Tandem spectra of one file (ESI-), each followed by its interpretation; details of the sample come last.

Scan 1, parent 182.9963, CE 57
68.9945 (8), 73.9570 (5), 79.9563 (19), 80.9642 (100, HO3S-), 112.9846 (8), 113.0344 (8), 137.8250 (5), 139.0501 (8), 182.9962 (26, C4H7O6S- (precursor))
Ion C4H7O6S-, likely [M-H]- of C4H8O6S; structure open. (p = 0.95). RT = 90 s.
Possible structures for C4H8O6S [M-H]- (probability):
- 2-hydroxy-4-sulfobutanoic acid, O=C(O)C(O)CCS(=O)(=O)O 0.17
- none of these 0.83

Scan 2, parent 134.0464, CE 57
65.0134 (2, C3HN2- (C2H3N3 lost)), 68.0244 (1), 80.0249 (1, C3H2N3- (C2H2N2 lost)), 84.0084 (1), 92.0244 (11, C4H2N3- (CH2N2 lost)), 107.0354 (32, C4H3N4- (HCN lost)), 134.0464 (100, C5H4N5- (precursor))
[M-H]-, C5H5N5, c1nc(N)c2ncnc-2[nH]1, Adenine [level 2]. RT = 100 s

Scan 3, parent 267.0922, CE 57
67.0291 (19, C3H3N2-), 92.0242 (16, C4H2N3-), 98.8812 (10), 108.0191 (13, C4H2N3O-), 111.0198 (13, C4H3N2O2-), 123.8425 (10), 126.0306 (9, C4H4N3O2-), 135.0305 (100, C5H3N4O-), 139.0502 (38, C6H7N2O2-), 151.0511 (9, C7H7N2O2-), 184.0184 (8, C6H6N3O2S- (C5H9N lost)), 187.0537 (38, C7H11N2O2S- (C4H4N2 lost)), 219.0886 (26, C10H11N4O2- (CH4S lost)), 234.7334 (10), 267.0940 (38)
Ion formula probably C11H15N4O2S-. (p = 0.58). RT = 125 s.
Possible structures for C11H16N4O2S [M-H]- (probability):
- CSCCC1NC(=O)C(Cc2cnc[nH]2)NC1=O (in silico) 0.14
- none of these 0.86

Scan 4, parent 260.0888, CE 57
96.0082 (46, C4H2NO2-), 101.0711 (40, C4H9N2O-), 113.0348 (62, C4H5N2O2-), 114.0188 (37, C4H4NO3-), 127.0508 (45, C5H7N2O2-), 131.0454 (45), 145.0611 (100, C5H9N2O3-), 242.0776 (91, C9H12N3O5- (H2O lost)), 260.0900 (79)
Level 3: related to the [M-H]- ion of Asp-Glu, NC(CC(=O)O)C(=O)NC(CCC(=O)O)C(=O)O, with +HN -O (-0.9840 Da). That gives C9H15N3O6 ([M-H]-). Most simply O replaced by NH (such as acid to amide), position undetermined. Treat the relationship as a lead only. RT = 179 s

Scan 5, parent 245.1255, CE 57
88.0395 (37, C3H6NO2-), 113.0348 (46, C4H5N2O2-), 131.0818 (100, C5H11N2O2-), 148.1515 (16), 156.0773 (33, C6H10N3O2- (C3H7NO2 lost)), 173.1038 (58, C6H13N4O2- (C3H4O2 lost)), 227.1148 (47, C9H15N4O3- (H2O lost)), 237.1351 (20), 245.1250 (33, C9H17N4O4- (precursor))
Ion C9H17N4O4-, likely [M-H]- of C9H18N4O4; structure open. (p = 0.99). RT = 181 s.
Possible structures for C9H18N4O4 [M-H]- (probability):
- N-omega-carboxyethyl-arginine, CC(NC(N)=NCCCC(N)C(=O)O)C(=O)O 0.11
- N=C(NCCCC(N)C(=O)O)NCCC(=O)O (in silico) 0.05
- CC(O)C(=O)NC(N)=NCCCC(N)C(=O)O (in silico) 0.04
- none of these 0.80

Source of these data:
MS platform: Thermo Q Exactive HF hybrid Orbitrap
Study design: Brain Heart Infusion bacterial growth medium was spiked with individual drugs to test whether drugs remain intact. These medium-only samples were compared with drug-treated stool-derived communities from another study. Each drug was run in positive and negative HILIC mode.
Treatment: Midazolamhydrochloride
Material: bacterial growth medium
Run type: medium control
Dose: 20 µM
Medium: Brain Heart Infusion
Dataset: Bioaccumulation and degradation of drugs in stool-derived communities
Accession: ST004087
